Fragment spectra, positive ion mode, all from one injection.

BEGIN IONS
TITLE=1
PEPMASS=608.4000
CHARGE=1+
608.4004 41 C31H54N5O7+ (precursor)
481.3009 72 C24H41N4O6+
453.3061 75 C23H41N4O5+
368.2544 14 C19H34N3O4+
340.2220 13 C17H30N3O4+
271.1648 14 C13H23N2O4+
255.1703 5 C13H23N2O3+
224.1640 6 C13H22NO2+
213.1592 14 C11H21N2O2+
212.1277 14 C11H18NO3+
194.1172 100 C11H16NO2+
182.1171 5 C10H16NO2+
175.1073 14 C7H15N2O3+
157.0968 38 C7H13N2O2+
114.0547 48 C5H8NO2+
100.1118 19 C6H14N+
86.0598 12 C4H8NO+
58.0653 24 C3H8N+
END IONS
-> Composition C31H54N5O7+; not identified further. (p = 1.00). Retention 351 s.

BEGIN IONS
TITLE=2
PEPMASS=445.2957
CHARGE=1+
445.2938 29 C27H41O5+ (precursor)
428.2869 5
427.2829 28 C27H39O4+ loss of H2O
410.2761 18
409.2726 100 C27H37O3+ loss of 2 H2O
391.2621 20 C27H35O2+ loss of 3 H2O
369.2412 6 C24H33O3+ loss of C3H8O2
341.2104 6 C22H29O3+
313.2154 27 C21H29O2+
295.2047 5 C21H27O+
285.1844 21 C19H25O2+
267.1737 10 C19H23O+
219.1739 7 C15H23O+
203.1426 7 C14H19O+
145.1008 5 C11H13+
123.0801 7 C8H11O+
113.0595 8 C6H9O2+
85.0646 8 C5H9O+
END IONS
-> C27H41O5+; most likely C27H40O5 as [M+H]+. No structure assigned. (p = 0.92). Retention 352 s.

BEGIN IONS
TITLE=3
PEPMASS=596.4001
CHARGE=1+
596.4000 20 C30H54N5O7+ (precursor)
469.3006 36 C23H41N4O6+
328.2222 5 C16H30N3O4+
302.2068 5 C14H28N3O4+
295.2008 27 C16H27N2O3+
271.1646 9 C13H23N2O4+
241.1905 4
213.1592 9 C11H21N2O2+
195.1206 4
194.1172 6 C11H16NO2+
183.1214 4
182.1171 100 C10H16NO2+
175.1073 69 C7H15N2O3+
157.0968 23 C7H13N2O2+
114.0547 32 C5H8NO2+
100.1118 14 C6H14N+
86.0598 8 C4H8NO+
58.0653 23 C3H8N+
END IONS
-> Composition C30H54N5O7+; not identified further. Likely class: Peptidomimetics. (p = 1.00). Retention 353 s.

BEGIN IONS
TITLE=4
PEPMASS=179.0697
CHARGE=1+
179.0699 100 C10H11O3+ (precursor)
161.0594 57 C10H9O2+ loss of H2O
151.0751 13 C9H11O2+ loss of CO
138.0910 7
138.0546 10
137.0595 15 C8H9O2+ loss of C2H2O
135.0438 24 C8H7O2+ loss of C2H4O
133.0646 39 C9H9O+ loss of CH2O2
121.0647 5 C8H9O+ loss of C2H2O2
120.0442 25
119.0489 19 C8H7O+ loss of C2H4O2
107.0489 11 C7H7O+ loss of C3H4O2
105.0697 32 C8H9+ loss of C2H2O3
95.0490 49 C6H7O+ loss of C4H4O2
91.0540 8 C7H7+ loss of C3H4O3
79.0542 5 C6H7+
57.0337 9 C3H5O+
56.9650 7
END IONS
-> C10H11O3+; most likely C10H10O3 as [M+H]+. No structure assigned. (p = 0.87). Retention 353 s.

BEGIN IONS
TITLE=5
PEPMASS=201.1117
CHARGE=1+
201.1111 69 C10H17O4+ (precursor)
183.1019 61 C10H15O3+ loss of H2O
165.0907 100 C10H13O2+ loss of 2 H2O
155.0960 11
147.0801 31 C10H11O+ loss of 3 H2O
144.0542 7
137.0959 29 C9H13O+ loss of CH2O2 + H2O
123.0801 8 C8H11O+ loss of C2H6O3
123.0438 11 C7H7O2+ loss of C3H10O2
121.1009 31 C9H13+ loss of CH4O4
121.0645 14 C8H9O+ loss of C2H8O3
119.0853 29 C9H11+ loss of CH6O4
109.1010 18 C8H13+ loss of C2H4O4
95.0853 11 C7H11+
93.0697 36 C7H9+
81.0697 9 C6H9+
79.0541 39 C6H7+
69.0698 7 C5H9+
END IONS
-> Composition C10H17O4+; not identified further. (p = 1.00). Retention 354 s.

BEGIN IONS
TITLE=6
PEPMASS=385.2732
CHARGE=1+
385.2738 70 C25H37O3+ (precursor)
367.2623 50 C25H35O2+ loss of H2O
185.1319 36 C14H17+
159.1166 45 C12H15+
149.1321 50 C11H17+
147.1163 46 C11H15+
145.1009 40 C11H13+
135.1165 64 C10H15+
133.1010 47 C10H13+
123.1165 42 C9H15+
121.1010 74 C9H13+
119.0853 52 C9H11+
109.1010 68 C8H13+
107.0853 98 C8H11+
105.0696 33 C8H9+
95.0853 100 C7H11+
93.0697 77 C7H9+
81.0697 85 C6H9+
END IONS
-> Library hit: terpestacin; C25H38O4; [M+H-H2O]+; CC1=CCC2(C)C(=O)C(O)=C(C(C)CO)C2CC=C(C)C(O)CCC(C)=CCC1. Retention 355 s.

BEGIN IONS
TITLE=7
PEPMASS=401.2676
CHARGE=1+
401.2676 92 C25H37O4+ (precursor)
383.2570 19 C25H35O3+ loss of H2O
165.1271 42 C11H17O+
159.1166 14 C12H15+
147.1166 18 C11H15+
135.1165 28 C10H15+
133.1010 37 C10H13+
121.1009 27 C9H13+
119.0853 17 C9H11+
111.0802 15 C7H11O+
109.0646 25 C7H9O+
107.0853 32 C8H11+
105.0697 15 C8H9+
95.0853 29 C7H11+
93.0697 18 C7H9+
83.0490 100 C5H7O+
81.0697 30 C6H9+
55.0545 30 C4H7+
END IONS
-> C25H37O4+; most likely C25H36O4 as [M+H]+. No structure assigned. (p = 0.73). Retention 356 s.

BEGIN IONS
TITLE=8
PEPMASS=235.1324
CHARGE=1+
235.1323 100 C14H19O3+ (precursor)
217.0856 7
203.1062 11 C13H15O2+ loss of CH4O
193.1220 8 C12H17O2+ loss of C2H2O
191.1426 6 C13H19O+ loss of CO2
189.1270 11 C13H17O+ loss of CH2O2
185.0957 10 C13H13O+ loss of CH6O2
176.1191 5 C12H16O+•
175.1113 17 C12H15O+ loss of C2H4O2
161.0957 6 C11H13O+ loss of C3H6O2
159.1165 14 C12H15+ loss of C2H4O3
157.1009 13 C12H13+ loss of C2H6O3
147.1166 10 C11H15+ loss of C3H4O3
142.0775 5 C11H10+•
139.0387 10 C7H7O3+ loss of C7H12
131.0853 5 C10H11+
119.0853 8 C9H11+
105.0697 5 C8H9+
END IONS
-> Composition C14H19O3+; not identified further. Likely class: Pyrans. (p = 1.00). Retention 358 s.

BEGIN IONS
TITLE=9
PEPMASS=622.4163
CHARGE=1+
622.4153 72 C32H56N5O7+ (precursor)
594.4231 37 C31H56N5O6+ loss of CO
509.3326 19 C26H45N4O6+
495.3146 16
481.3452 22
467.3224 25 C24H43N4O5+
396.2482 34 C20H34N3O5+
368.2534 67 C19H34N3O4+
283.1646 30 C14H23N2O4+
255.1698 28 C13H23N2O3+
212.1277 40 C11H18NO3+
194.1172 100 C11H16NO2+
186.1122 19 C9H16NO3+
184.1328 14 C10H18NO2+
166.1223 14 C10H16NO+
100.1119 49 C6H14N+
86.0963 19 C5H12N+
70.0651 19 C4H8N+
END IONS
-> C32H56N5O7+; most likely C32H55N5O7 as [M+H]+. No structure assigned. Likely class: Peptidomimetics. (p = 1.00). Retention 359 s.

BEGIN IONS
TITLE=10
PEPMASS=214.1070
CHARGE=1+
214.1071 22 C10H16NO4+ (precursor)
196.0965 4 C10H14NO3+ loss of H2O
173.1001 4
172.0965 100 C8H14NO3+ loss of C2H2O
155.0701 4 C8H11O3+ loss of C2H5NO
154.0858 3
140.0339 3
112.0756 2
102.0183 3
95.0852 2
86.0963 6 C5H12N+
85.0646 7 C5H9O+
81.0697 2
57.0701 12 C4H9+
END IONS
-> Composition C10H16NO4+; not identified further. (p = 1.00). Retention 359 s.

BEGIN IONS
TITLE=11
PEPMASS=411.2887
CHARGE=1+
411.2870 47 C27H39O3+ (precursor)
394.2741 15
393.2756 14
297.2198 10 C21H29O+
270.1929 13
269.1896 100 C19H25O+
214.1070 58
213.1638 10 C16H21+
182.1173 39
170.1176 11
159.1165 25 C12H15+
121.1011 10 C9H13+
113.0595 31 C6H9O2+
95.0853 11 C7H11+
85.0647 59 C5H9O+
71.0491 23 C4H7O+
69.0698 12 C5H9+
67.0543 16 C5H7+
END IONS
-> Composition C27H39O3+; not identified further. Likely class: Steroids and steroid derivatives. (p = 1.00). Retention 359 s.

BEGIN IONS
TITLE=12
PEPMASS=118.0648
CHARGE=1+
118.0649 100 C8H8N+ (precursor)
115.0540 3
105.0446 6
104.0617 2
100.1119 4
100.0756 2
95.0489 31
91.0541 73 C7H7+ loss of HCN
72.0807 16
65.0385 2
60.0445 8
59.0731 4
58.0652 3
57.0700 4
55.0544 3
55.0182 1
53.0388 11 C4H5+ loss of C4H3N
END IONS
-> Composition C8H8N+; not identified further. (p = 1.00). Retention 360 s.

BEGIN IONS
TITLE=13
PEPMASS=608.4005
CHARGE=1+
608.4005 47 C31H54N5O7+ (precursor)
482.3040 9
481.3009 71 C24H41N4O6+
454.3089 11
453.3062 78 C23H41N4O5+
368.2545 13 C19H34N3O4+
340.2222 13 C17H30N3O4+
271.1647 16 C13H23N2O4+
213.1593 17 C11H21N2O2+
212.1277 12 C11H18NO3+
194.1172 100 C11H16NO2+
182.1174 6 C10H16NO2+
175.1074 15 C7H15N2O3+
157.0968 38 C7H13N2O2+
114.0548 57 C5H8NO2+
100.1119 21 C6H14N+
86.0599 12 C4H8NO+
58.0653 24 C3H8N+
END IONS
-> C31H54N5O7+; most likely C31H53N5O7 as [M+H]+. No structure assigned. Likely class: Peptidomimetics. (p = 1.00). Retention 362 s.
Possible structures for C31H53N5O7 [M+H]+ (probability): 7% CCC(C)C1NC(=O)C2CCCN2C(=O)C(C(C)CC)OC(=O)CCNC(=O)C(C)N(C)C(=O)C(C(C)CC)N(C)C1=O; 6% CCC(C)C1N=C(O)C2CCCN2C(=O)C(CC(C)C)OC(=O)CCN=C(O)C(C)N(C)C(=O)C(C(C)CC)N(C)C1=O; 87% not listed

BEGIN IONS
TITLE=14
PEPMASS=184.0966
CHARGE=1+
184.0962 100 C9H14NO3+ (precursor)
167.1062 5
167.0699 25 C9H11O3+ loss of NH3
166.0855 11 C9H12NO2+ loss of H2O
165.0906 4
157.0856 6 C8H13O3+ loss of HCN
142.0859 4 C7H12NO2+ loss of C2H2O
142.0495 4 C6H8NO3+ loss of C3H6
139.0751 41 C8H11O2+ loss of CH3NO
125.0594 31 C7H9O2+ loss of C2H5NO
123.0438 4 C7H7O2+ loss of C2H7NO
121.1009 9
121.0645 4 C8H9O+ loss of CH5NO2
97.0646 5 C6H9O+ loss of C3H5NO2
93.0697 3 C7H9+ loss of C2H5NO3
81.0697 9 C6H9+
72.0807 3 C4H10N+
67.0542 3 C5H7+
END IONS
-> C9H14NO3+; most likely C9H13NO3 as [M+H]+. No structure assigned. (p = 0.93). Retention 362 s.
Possible structures for C9H13NO3 [M+H]+ (probability): 20% 3-Aipta, CC(=O)C1=C(O)C(C(C)C)NC1=O; 80% not listed

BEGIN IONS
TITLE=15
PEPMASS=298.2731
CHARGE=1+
280.2627 100 C18H34NO+ loss of H2O
256.2627 18 C16H34NO+ loss of C2H2O
252.0681 29
123.1164 18 C9H15+
121.1009 24 C9H13+
109.1010 34 C8H13+
107.0854 28 C8H11+
99.0803 18 C6H11O+
97.1011 39 C7H13+
95.0854 67 C7H11+
93.0696 18 C7H9+
83.0854 50 C6H11+
81.0698 61 C6H9+
71.0855 45 C5H11+
69.0698 37 C5H9+
67.0542 33 C5H7+
57.0700 30 C4H9+
55.0544 18 C4H7+
END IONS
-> Composition C18H36NO2+; not identified further. (p = 1.00). Retention 362 s.

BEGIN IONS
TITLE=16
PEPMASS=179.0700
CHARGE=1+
179.0700 100 C10H11O3+ (precursor)
161.0594 55 C10H9O2+ loss of H2O
157.0569 10
151.0751 12 C9H11O2+ loss of CO
138.0546 9
137.0595 16 C8H9O2+ loss of C2H2O
135.0438 22 C8H7O2+ loss of C2H4O
133.0646 36 C9H9O+ loss of CH2O2
121.0646 7 C8H9O+ loss of C2H2O2
120.0442 24
119.0489 24 C8H7O+ loss of C2H4O2
107.0490 10 C7H7O+ loss of C3H4O2
105.0697 25 C8H9+ loss of C2H2O3
97.9911 7
95.0490 42 C6H7O+ loss of C4H4O2
91.0540 9 C7H7+ loss of C3H4O3
81.0697 8 C6H9+ loss of C4H2O3
56.9650 18
END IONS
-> C10H11O3+; most likely C10H10O3 as [M+H]+. No structure assigned. (p = 0.89). Retention 365 s.

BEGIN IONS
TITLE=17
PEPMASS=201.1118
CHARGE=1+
201.1118 67 C10H17O4+ (precursor)
183.1019 63 C10H15O3+ loss of H2O
165.0908 100 C10H13O2+ loss of 2 H2O
157.0576 15
155.0962 13
147.0802 29 C10H11O+ loss of 3 H2O
137.0959 32 C9H13O+ loss of CH2O2 + H2O
123.0801 9 C8H11O+ loss of C2H6O3
123.0438 10 C7H7O2+ loss of C3H10O2
121.1010 28 C9H13+ loss of CH4O4
121.0646 13 C8H9O+ loss of C2H8O3
119.0853 31 C9H11+ loss of CH6O4
109.1010 19 C8H13+ loss of C2H4O4
95.0854 12 C7H11+
93.0698 37 C7H9+
81.0697 10 C6H9+
79.0541 39 C6H7+
57.0701 11 C4H9+
END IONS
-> Composition C10H17O4+; not identified further. (p = 1.00). Retention 365 s.

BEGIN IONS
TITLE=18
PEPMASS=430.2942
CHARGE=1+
430.2975 15 C26H40NO4+ (precursor)
413.2877 14
412.2840 75 C26H38NO3+ loss of H2O
411.2877 12
394.2738 17 C26H36NO2+ loss of 2 H2O
358.2368 10 C22H32NO3+ loss of C4H8O
340.2262 11 C22H30NO2+ loss of C4H10O2
271.2053 9
269.1894 17
215.1103 7
214.1069 100 C10H16NO4+
196.1331 7 C11H18NO2+
182.1172 25 C10H16NO2+
170.1172 30 C9H16NO2+
161.1321 13 C12H17+
119.0853 16 C9H11+
113.0595 9
85.0646 9
END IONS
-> [M+H]+ of C26H39NO4; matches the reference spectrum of CCC(C)c1c(O)c(C(=O)C2C3C(C)CC(C)CC3C=CC2C2(C)OC2C)c(O)n1C. No standard was run, so an isomer is possible. Retention 367 s.

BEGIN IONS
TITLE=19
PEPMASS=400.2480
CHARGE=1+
400.2466 38 C24H34NO4+ (precursor)
382.2366 20 C24H32NO3+ loss of H2O
201.1634 100 C15H21+
196.0965 39 C10H14NO3+
178.0857 17 C10H12NO2+
173.1319 14 C13H17+
159.1165 25 C12H15+
145.1009 36 C11H13+
133.1010 16 C10H13+
121.1011 21 C9H13+
119.0852 20 C9H11+
109.1010 26 C8H13+
107.0853 33 C8H11+
105.0697 33 C8H9+
95.0853 28 C7H11+
93.0697 18 C7H9+
84.0442 17 C4H6NO+
81.0698 28 C6H9+
END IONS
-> Tentative: Altersetin (C24H33NO4, [M+H]+), CC=CC=CC1C=CC2CC(C)CCC2C1(C)C(O)=C1C(=O)C(C(C)O)N=C1O, or a close isomer. Could also be CC=CC=CC1C=CC2CC(C)CCC2C1(C)C(=O)c1c(O)[nH]c(C(C)O)c1O. Belongs to Organoheterocyclic compounds > Pyrrolines. Retention 367 s.

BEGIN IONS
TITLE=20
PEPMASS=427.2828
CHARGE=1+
427.2823 100 C27H39O4+ (precursor)
410.2757 9
409.2719 43 C27H37O3+ loss of H2O
391.2621 10 C27H35O2+ loss of 2 H2O
313.2154 7 C21H29O2+
273.1845 7 C18H25O2+
269.1896 12 C19H25O+
267.1738 27 C19H23O+
229.1582 9 C16H21O+
217.1585 10 C15H21O+
131.0854 13 C10H11+
113.0595 9 C6H9O2+
109.0646 8 C7H9O+
97.0647 11 C6H9O+
95.0854 9 C7H11+
95.0490 8 C6H7O+
85.0647 12 C5H9O+
81.0698 7 C6H9+
END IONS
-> Composition C27H39O4+; not identified further. Likely class: Steroids and steroid derivatives. (p = 0.99). Retention 368 s.

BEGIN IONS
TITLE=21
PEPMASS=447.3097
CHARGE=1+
447.3094 66 C27H43O5+ (precursor)
430.3025 13
429.2988 71 C27H41O4+ loss of H2O
411.2882 34 C27H39O3+ loss of 2 H2O
393.2780 19 C27H37O2+ loss of 3 H2O
371.2574 13 C24H35O3+ loss of C3H8O2
353.2468 10 C24H33O2+ loss of C3H10O3
299.2361 22 C21H31O+
287.2001 9 C19H27O2+
281.2257 14 C21H29+
270.1929 20
269.1895 100 C19H25O+
267.1738 14
251.1789 16
113.0595 66 C6H9O2+
95.0490 11 C6H7O+
85.0646 62 C5H9O+
67.0542 15 C5H7+
END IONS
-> Composition C27H43O5+; not identified further. Likely class: Steroids and steroid derivatives. (p = 1.00). Retention 368 s.

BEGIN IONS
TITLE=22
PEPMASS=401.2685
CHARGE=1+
401.2688 61 C25H37O4+ (precursor)
383.2578 37 C25H35O3+ loss of H2O
365.2466 35 C25H33O2+ loss of 2 H2O
201.1634 90 C15H21+
159.1165 50 C12H15+
147.1166 35 C11H15+
145.1009 61 C11H13+
133.1010 51 C10H13+
123.0802 36 C8H11O+
121.1009 59 C9H13+
119.0853 55 C9H11+
109.1010 74 C8H13+
107.0853 73 C8H11+
105.0697 50 C8H9+
95.0854 100 C7H11+
93.0698 48 C7H9+
81.0698 75 C6H9+
67.0542 33 C5H7+
END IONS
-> Composition C25H37O4+; not identified further. (p = 1.00). Retention 369 s.

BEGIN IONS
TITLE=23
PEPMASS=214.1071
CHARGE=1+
214.1070 27 C10H16NO4+ (precursor)
196.0963 4 C10H14NO3+ loss of H2O
173.0999 5
172.0965 100 C8H14NO3+ loss of C2H2O
155.0700 4 C8H11O3+ loss of C2H5NO
154.0859 3
140.0338 3
129.0906 2
112.0754 2
102.0184 2
88.0755 2
86.0962 7 C5H12N+
85.0646 7 C5H9O+
81.0698 2
57.0701 11 C4H9+
END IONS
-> Composition C10H16NO4+; not identified further. (p = 1.00). Retention 370 s.

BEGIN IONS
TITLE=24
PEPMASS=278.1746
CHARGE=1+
278.1745 100 C16H24NO3+ (precursor)
208.0964 4 C11H14NO3+ loss of C5H10
182.0809 3 C9H12NO3+ loss of C7H12
168.0652 1 C8H10NO3+
154.0495 5 C7H8NO3+
149.1322 1 C11H17+
140.0340 14 C6H6NO3+
135.1167 2 C10H15+
121.1009 2 C9H13+
109.1010 1 C8H13+
107.0853 2 C8H11+
97.1010 3 C7H13+
95.0854 2 C7H11+
93.0697 2 C7H9+
81.0697 2 C6H9+
79.0542 1 C6H7+
69.0698 1 C5H9+
67.0542 1 C5H7+
END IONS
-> C16H24NO3+; most likely C16H23NO3 as [M+H]+. No structure assigned. (p = 0.90). Retention 372 s.
Possible structures for C16H23NO3 [M+H]+ (probability): 33% Cordypyridone B, C=CC1(C)CC(C)CC(C)C1c1c(O)ccn(O)c1=O; 16% CC1CC(C)C2c3c(ccn(O)c3=O)OC(C)C2(C)C1; 12% C=CCC1CC(C)CC(C)C1c1c(O)ccn(O)c1=O; 10% Hypocrellutin A, CC1CC(C)C2c3c(ccn(O)c3=O)OC(C)(C1)C2C; 29% not listed

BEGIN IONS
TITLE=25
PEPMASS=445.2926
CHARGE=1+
428.2859 20
427.2820 100 C27H39O4+ loss of H2O
410.2761 19
409.2721 97 C27H37O3+ loss of 2 H2O
391.2624 29 C27H35O2+ loss of 3 H2O
285.1844 23 C19H25O2+
269.1894 48 C19H25O+
267.1743 17 C19H23O+
227.1428 13 C16H19O+
125.0959 28 C8H13O+
109.1010 23 C8H13+
109.0647 23 C7H9O+
97.0646 54 C6H9O+
95.0854 22 C7H11+
85.0647 18 C5H9O+
83.0854 16 C6H11+
81.0697 14 C6H9+
69.0698 22 C5H9+
END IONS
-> Ion formula probably C27H41O5+. (p = 0.51). Retention 372 s.

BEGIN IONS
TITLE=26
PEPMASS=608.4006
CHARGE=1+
608.4003 46 C31H54N5O7+ (precursor)
482.3040 11
481.3008 71 C24H41N4O6+
454.3092 10
453.3061 72 C23H41N4O5+
368.2545 14 C19H34N3O4+
340.2219 12 C17H30N3O4+
271.1647 15 C13H23N2O4+
255.1698 7 C13H23N2O3+
213.1593 18 C11H21N2O2+
212.1277 13 C11H18NO3+
194.1172 100 C11H16NO2+
175.1074 15 C7H15N2O3+
157.0968 40 C7H13N2O2+
114.0547 57 C5H8NO2+
100.1119 21 C6H14N+
86.0598 14 C4H8NO+
58.0653 23 C3H8N+
END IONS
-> C31H54N5O7+; most likely C31H53N5O7 as [M+H]+. No structure assigned. (p = 1.00). Retention 372 s.
Possible structures for C31H53N5O7 [M+H]+ (probability): 7% CCC(C)C1NC(=O)C2CCCN2C(=O)C(C(C)CC)OC(=O)CCNC(=O)C(C)N(C)C(=O)C(C(C)CC)N(C)C1=O; 6% CCC(C)C1N=C(O)C2CCCN2C(=O)C(CC(C)C)OC(=O)CCN=C(O)C(C)N(C)C(=O)C(C(C)CC)N(C)C1=O; 87% not listed

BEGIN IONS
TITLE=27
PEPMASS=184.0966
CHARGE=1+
184.0962 100 C9H14NO3+ (precursor)
167.1062 5
167.0699 24 C9H11O3+ loss of NH3
166.0856 10 C9H12NO2+ loss of H2O
165.0908 4
157.0856 6 C8H13O3+ loss of HCN
142.0860 5 C7H12NO2+ loss of C2H2O
142.0494 5 C6H8NO3+ loss of C3H6
139.0751 41 C8H11O2+ loss of CH3NO
125.0595 32 C7H9O2+ loss of C2H5NO
123.0438 4 C7H7O2+ loss of C2H7NO
121.1009 8
121.0645 5 C8H9O+ loss of CH5NO2
97.0646 5 C6H9O+ loss of C3H5NO2
93.0697 4 C7H9+ loss of C2H5NO3
81.0697 9 C6H9+
72.0807 3 C4H10N+
67.0542 3 C5H7+
END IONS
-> C9H14NO3+; most likely C9H13NO3 as [M+H]+. No structure assigned. (p = 0.93). Retention 373 s.
Possible structures for C9H13NO3 [M+H]+ (probability): 20% 3-Aipta, CC(=O)C1=C(O)C(C(C)C)NC1=O; 80% not listed

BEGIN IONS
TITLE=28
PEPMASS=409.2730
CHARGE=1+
409.2713 16 C27H37O3+ (precursor)
367.2617 3
350.2547 18
349.2514 100 C25H33O+ loss of C2H4O2
322.2599 4
321.2565 27 C24H33+ loss of C3H4O3
307.2047 3
255.1736 4
213.1268 12 C15H17O+
211.1475 3
185.1320 10 C14H17+
171.1164 3
157.1008 3
147.0801 3
135.1165 4 C10H15+
107.0853 3
95.0853 4
84.0805 4
END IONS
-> Composition C27H37O3+; not identified further. (p = 0.96) Possibly an in-source product of scan 25. Retention 374 s.

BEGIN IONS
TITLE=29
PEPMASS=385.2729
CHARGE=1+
385.2728 100 C25H37O3+ (precursor)
368.2649 11
367.2621 58 C25H35O2+ loss of H2O
349.2516 19 C25H33O+ loss of 2 H2O
339.2671 17 C24H35O+ loss of CH2O2
321.2567 24 C24H33+ loss of CH2O2 + H2O
231.1375 30 C15H19O2+
213.1270 19 C15H17O+
185.1321 30 C14H17+
149.1322 14 C11H17+
135.1165 18 C10H15+
121.1009 13 C9H13+
119.0853 14 C9H11+
109.1010 15 C8H13+
107.0853 18 C8H11+
95.0853 22 C7H11+
93.0697 11 C7H9+
81.0697 15 C6H9+
END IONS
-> Composition C25H37O3+; not identified further. (p = 1.00). Retention 374 s.

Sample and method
Organism: Alternaria
MS platform: Q Exactive
Run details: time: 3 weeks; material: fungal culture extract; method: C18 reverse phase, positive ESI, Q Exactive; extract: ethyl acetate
Project: Chemical and Genetic Fungal Diversity
